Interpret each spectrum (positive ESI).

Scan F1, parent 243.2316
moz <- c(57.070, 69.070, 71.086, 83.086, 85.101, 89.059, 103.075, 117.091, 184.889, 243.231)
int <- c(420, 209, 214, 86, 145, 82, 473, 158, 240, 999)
annotation <- c("C4H9+", "C5H9+", "C5H11+", "C6H11+", "C6H13+", NA, "C5H11O2+", "C6H13O2+", NA, "C15H31O2+ (precursor)")
C15H31O2+; most likely C15H30O2 as [M+H]+. No structure assigned. Estimated probability 1.00. Elutes at 518 s.
Possible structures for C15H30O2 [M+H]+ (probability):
- 10% Methyl tetradecanoate, CCCCCCCCCCCCCC(=O)OC
- 90% something else

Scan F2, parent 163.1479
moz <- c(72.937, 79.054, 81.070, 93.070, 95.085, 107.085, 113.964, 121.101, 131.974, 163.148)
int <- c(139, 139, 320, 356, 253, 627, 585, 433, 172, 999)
annotation <- c(NA, "C6H7+", "C6H9+", "C7H9+", "C7H11+", "C8H11+", NA, "C9H13+", NA, "C12H19+ (precursor)")
The ion is C12H19+. May be an in-source fragment. Estimated probability 0.99. Elutes at 501 s.

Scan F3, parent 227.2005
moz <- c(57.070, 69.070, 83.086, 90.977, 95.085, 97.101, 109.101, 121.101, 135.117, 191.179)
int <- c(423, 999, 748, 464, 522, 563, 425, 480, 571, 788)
annotation <- c("C4H9+", "C5H9+", "C6H11+", NA, "C7H11+", "C7H13+", "C8H13+", "C9H13+", NA, "C14H23+")
The ion is C14H27O2+. Estimated probability 1.00. Elutes at 500 s.

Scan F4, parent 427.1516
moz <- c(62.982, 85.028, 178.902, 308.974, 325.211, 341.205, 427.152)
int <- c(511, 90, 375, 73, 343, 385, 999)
No annotation. Elutes at 502 s.

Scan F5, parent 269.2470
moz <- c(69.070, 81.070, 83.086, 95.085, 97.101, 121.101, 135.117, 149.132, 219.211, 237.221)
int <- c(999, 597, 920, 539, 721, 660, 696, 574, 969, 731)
annotation <- c("C5H9+", "C6H9+", "C6H11+", "C7H11+", "C7H13+", "C9H13+", "C10H15+", NA, "C16H27+", "C16H29O+")
The ion is C17H33O2+. Likely class: Fatty Acyls. Estimated probability 1.00. Elutes at 524 s.
Possible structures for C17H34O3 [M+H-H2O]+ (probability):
- 7% methyl 7-hydroxyhexadecanoate, CCCCCCCCCC(O)CCCCCC(=O)OC
- 7% methyl 10-hydroxyhexadecanoate, CCCCCCC(O)CCCCCCCCC(=O)OC
- 6% methyl 8-hydroxyhexadecanoate, CCCCCCCCC(O)CCCCCCC(=O)OC
- 5% methyl 6-hydroxyhexadecanoate, CCCCCCCCCCC(O)CCCCC(=O)OC
- 3% methyl 9-hydroxyhexadecanoate, CCCCCCCC(O)CCCCCCCC(=O)OC
- 72% something else

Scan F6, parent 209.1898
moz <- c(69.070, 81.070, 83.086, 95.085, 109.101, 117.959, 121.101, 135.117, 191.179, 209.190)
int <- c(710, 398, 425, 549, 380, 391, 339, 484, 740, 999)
annotation <- c("C5H9+", "C6H9+", "C6H11+", "C7H11+", "C8H13+", NA, "C9H13+", "C10H15+", "C14H23+", "C14H25O+ (precursor)")
The ion is C14H25O+. Estimated probability 1.00. Elutes at 501 s.

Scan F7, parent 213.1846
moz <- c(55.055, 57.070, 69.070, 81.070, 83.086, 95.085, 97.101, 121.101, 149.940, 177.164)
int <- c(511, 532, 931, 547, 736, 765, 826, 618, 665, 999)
annotation <- c("C4H7+", "C4H9+", "C5H9+", "C6H9+", "C6H11+", "C7H11+", "C7H13+", NA, NA, "C13H21+")
The ion is C13H25O2+. Estimated probability 1.00. Elutes at 502 s.
Possible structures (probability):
- 4% 13-Hydroxytridecanoic acid, O=C(O)CCCCCCCCCCCCO as [M+H-H2O]+
- 4% delta-Tridecalactone, CCCCCCCCC1CCCC(=O)O1 as [M+H]+
- 3% 8-hydroxytridecanoic acid, CCCCCC(O)CCCCCCC(=O)O as [M+H-H2O]+
- 89% something else

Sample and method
Organism or sample type: Mus musculus
Acquired on: Q Exactive
Preparation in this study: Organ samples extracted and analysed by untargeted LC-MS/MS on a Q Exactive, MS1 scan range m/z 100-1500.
Material: spleen
Sex: female
Title: ABX 3D Mouse Plates 22-28
